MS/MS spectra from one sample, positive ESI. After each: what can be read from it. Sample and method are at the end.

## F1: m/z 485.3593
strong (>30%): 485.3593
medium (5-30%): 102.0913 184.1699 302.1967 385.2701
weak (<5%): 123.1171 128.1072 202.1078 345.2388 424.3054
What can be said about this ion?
Likely formula C26H48N2O6 ([M+H]+, ion C26H49N2O6+). Retention time: 3.5 min.
Chance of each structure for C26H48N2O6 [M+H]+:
  CC1(C)CC(OC(=O)CCC(=O)OC2CC(C)(C)N(CCO)C(C)(C)C2)CC(C)(C)N1CCO (0.49)
  CCON1C(C)(C)CC(OC(=O)CCC(=O)OC2CC(C)(C)N(OCC)C(C)(C)C2)CC1(C)C (0.05)
  something else (0.46)
Assigned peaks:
  102.0913 C5H12NO+
  184.1699 C11H22NO+
  302.1967 C15H28NO5+ (C11H21NO lost)
  345.2388 C17H33N2O5+ (C9H16O lost)
  385.2701 C20H37N2O5+ (C6H12O lost)
  485.3593 C26H49N2O6+ precursor

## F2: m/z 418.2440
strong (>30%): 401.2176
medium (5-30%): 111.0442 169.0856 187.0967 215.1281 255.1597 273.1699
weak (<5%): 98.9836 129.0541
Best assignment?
Likely formula C20H32O8 ([M+NH4]+, ion C20H36NO8+). Retention time: 4.0 min.
Assigned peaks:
  111.0442 C6H7O2+
  129.0541 C6H9O3+
  169.0856 C9H13O3+
  187.0967 C9H15O4+
  215.1281 C11H19O4+
  255.1597 C14H23O4+ (C6H13NO4 lost)
  273.1699 C14H25O5+ (C6H11NO3 lost)
  401.2176 C20H33O8+ (NH3 lost)

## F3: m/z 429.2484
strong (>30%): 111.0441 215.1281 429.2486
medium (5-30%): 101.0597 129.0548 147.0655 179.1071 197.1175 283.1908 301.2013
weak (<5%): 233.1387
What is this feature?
The ion is C22H37O8+. Retention time: 4.6 min.
Assigned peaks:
  101.0597 C5H9O2+
  111.0441 C6H7O2+
  129.0548 C6H9O3+
  147.0655 C6H11O4+
  179.1071 C11H15O2+
  197.1175 C11H17O3+
  215.1281 C11H19O4+
  283.1908 C16H27O4+ (C6H10O4 lost)
  301.2013 C16H29O5+ (C6H8O3 lost)
  429.2486 C22H37O8+ precursor

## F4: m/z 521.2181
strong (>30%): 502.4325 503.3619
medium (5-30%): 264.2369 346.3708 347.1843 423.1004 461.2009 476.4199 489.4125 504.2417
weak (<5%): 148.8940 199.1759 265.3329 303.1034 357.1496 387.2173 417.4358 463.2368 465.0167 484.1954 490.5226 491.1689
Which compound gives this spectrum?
No annotation. Retention time: 4.7 min.

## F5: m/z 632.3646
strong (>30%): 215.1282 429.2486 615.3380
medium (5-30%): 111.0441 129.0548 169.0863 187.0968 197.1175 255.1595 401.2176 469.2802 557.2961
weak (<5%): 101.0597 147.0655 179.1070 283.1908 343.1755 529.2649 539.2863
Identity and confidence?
Likely formula C31H50O12 ([M+NH4]+, ion C31H54NO12+). Retention time: 5.0 min.
Assigned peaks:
  111.0441 C6H7O2+
  129.0548 C6H9O3+
  169.0863 C9H13O3+
  187.0968 C9H15O4+
  197.1175 C11H17O3+
  215.1282 C11H19O4+
  255.1595 C14H23O4+
  401.2176 C20H33O8+
  429.2486 C22H37O8+
  469.2802 C25H41O8+ (C6H13NO4 lost)
  557.2961 C28H45O11+ (C3H9NO lost)
  615.3380 C31H51O12+ (NH3 lost)

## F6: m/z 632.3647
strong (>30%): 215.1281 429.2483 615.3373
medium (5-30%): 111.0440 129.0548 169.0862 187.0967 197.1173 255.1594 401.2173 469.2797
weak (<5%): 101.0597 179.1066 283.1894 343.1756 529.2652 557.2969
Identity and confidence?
Likely formula C31H50O12 ([M+NH4]+, ion C31H54NO12+). Retention time: 5.4 min.
Assigned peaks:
  111.0440 C6H7O2+
  129.0548 C6H9O3+
  169.0862 C9H13O3+
  187.0967 C9H15O4+
  197.1173 C11H17O3+
  215.1281 C11H19O4+
  255.1594 C14H23O4+
  401.2173 C20H33O8+
  429.2483 C22H37O8+
  469.2797 C25H41O8+ (C6H13NO4 lost)
  557.2969 C28H45O11+ (C3H9NO lost)
  615.3373 C31H51O12+ (NH3 lost)

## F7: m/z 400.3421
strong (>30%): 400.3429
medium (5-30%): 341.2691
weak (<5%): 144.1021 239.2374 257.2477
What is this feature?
The ion is C23H46NO4+. Class: Fatty Acyls. Retention time: 7.4 min.
Assigned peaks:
  144.1021 C7H14NO2+
  239.2374 C16H31O+ (C7H15NO3 lost)
  257.2477 C16H33O2+ (C7H13NO2 lost)
  341.2691 C20H37O4+ (C3H9N lost)
  400.3429 C23H46NO4+ precursor

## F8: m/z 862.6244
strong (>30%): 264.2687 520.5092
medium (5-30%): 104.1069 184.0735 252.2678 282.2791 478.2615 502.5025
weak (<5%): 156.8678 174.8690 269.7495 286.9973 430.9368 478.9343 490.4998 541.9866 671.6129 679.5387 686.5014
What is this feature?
Likely formula C46H87NO13 ([M+H]+, ion C46H88NO13+). Retention time: 18.1 min.
Assigned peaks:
  104.1069 C5H14NO+
  184.0735 C9H12O4+•
  252.2678 C17H34N+
  264.2687 C18H34N+
  282.2791 C18H36NO+
  490.4998 C33H64NO+
  520.5092 C34H66NO2+

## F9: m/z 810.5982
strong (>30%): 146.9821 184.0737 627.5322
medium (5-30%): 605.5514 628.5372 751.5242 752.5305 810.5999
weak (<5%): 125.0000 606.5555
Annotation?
The ion is C44H86NNaO8P+. Retention time: 22.0 min.
Assigned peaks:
  146.9821 C2H5NaO4P+
  605.5514 C39H73O4+
  627.5322 C39H72NaO4+ (C5H14NO4P lost)
  751.5242 C41H77NaO8P+ (C3H9N lost)
  810.5999 C44H86NNaO8P+ precursor

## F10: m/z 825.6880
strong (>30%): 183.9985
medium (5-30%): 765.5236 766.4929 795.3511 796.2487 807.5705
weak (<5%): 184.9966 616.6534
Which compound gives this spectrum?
Not annotated. Retention time: 22.8 min.

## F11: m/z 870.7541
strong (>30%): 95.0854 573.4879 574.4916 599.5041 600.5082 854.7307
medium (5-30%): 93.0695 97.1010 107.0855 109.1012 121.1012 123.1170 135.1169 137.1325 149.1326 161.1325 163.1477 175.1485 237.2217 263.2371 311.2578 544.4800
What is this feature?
Level 3: TG 52:5 | C55H96O6 | [M+NH4]+. Retention time: 26.6 min.
Assigned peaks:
  93.0695 C7H9+
  95.0854 C7H11+
  97.1010 C7H13+
  107.0855 C8H11+
  109.1012 C8H13+
  121.1012 C9H13+
  123.1170 C9H15+
  135.1169 C10H15+
  137.1325 C10H17+
  149.1326 C11H17+
  161.1325 C12H17+
  163.1477 C12H19+
  175.1485 C13H19+
  237.2217 C16H29O+
  263.2371 C18H31O+
  311.2578 C19H35O3+
  573.4879 C37H65O4+
  599.5041 C39H67O4+

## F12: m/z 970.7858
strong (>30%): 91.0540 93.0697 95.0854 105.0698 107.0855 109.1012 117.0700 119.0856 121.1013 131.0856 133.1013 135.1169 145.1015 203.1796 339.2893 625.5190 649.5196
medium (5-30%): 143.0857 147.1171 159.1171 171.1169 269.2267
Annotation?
triacylglycerol; TG 60:11; C63H100O6; [M+NH4]+. Retention time: 26.6 min.
Assigned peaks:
  91.0540 C7H7+
  93.0697 C7H9+
  95.0854 C7H11+
  105.0698 C8H9+
  107.0855 C8H11+
  109.1012 C8H13+
  117.0700 C9H9+
  119.0856 C9H11+
  121.1013 C9H13+
  131.0856 C10H11+
  133.1013 C10H13+
  135.1169 C10H15+
  143.0857 C11H11+
  145.1015 C11H13+
  147.1171 C11H15+
  159.1171 C12H15+
  171.1169 C13H15+
  203.1796 C15H23+
  269.2267 C20H29+
  339.2893 C21H39O3+
  625.5190 C41H69O4+
  649.5196 C43H69O4+

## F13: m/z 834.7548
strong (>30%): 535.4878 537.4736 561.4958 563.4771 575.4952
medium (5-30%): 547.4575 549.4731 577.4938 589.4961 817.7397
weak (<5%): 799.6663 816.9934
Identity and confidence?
The ion is C52H100NO6+. Retention time: 27.3 min.
Assigned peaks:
  549.4731 C34H63NO4+•

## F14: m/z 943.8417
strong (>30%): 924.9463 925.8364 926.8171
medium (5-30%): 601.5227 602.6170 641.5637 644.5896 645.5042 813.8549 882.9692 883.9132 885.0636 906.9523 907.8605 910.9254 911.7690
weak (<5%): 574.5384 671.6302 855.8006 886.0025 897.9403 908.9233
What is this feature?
The ion is C59H111N2O6+. Another ion of the same compound would help confirm this. Retention time: 28.0 min.
Assigned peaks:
  574.5384 C34H72NO5+
  641.5637 C41H73N2O3+
  671.6302 C40H83N2O5+
  813.8549 C55H109N2O+ (C4H2O5 lost)
  925.8364 C59H109N2O5+ (H2O lost)
  926.8171 C59H108NO6+ (NH3 lost)

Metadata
Species: Homo sapiens
Acquired on: LTQ Velos ETD
Sample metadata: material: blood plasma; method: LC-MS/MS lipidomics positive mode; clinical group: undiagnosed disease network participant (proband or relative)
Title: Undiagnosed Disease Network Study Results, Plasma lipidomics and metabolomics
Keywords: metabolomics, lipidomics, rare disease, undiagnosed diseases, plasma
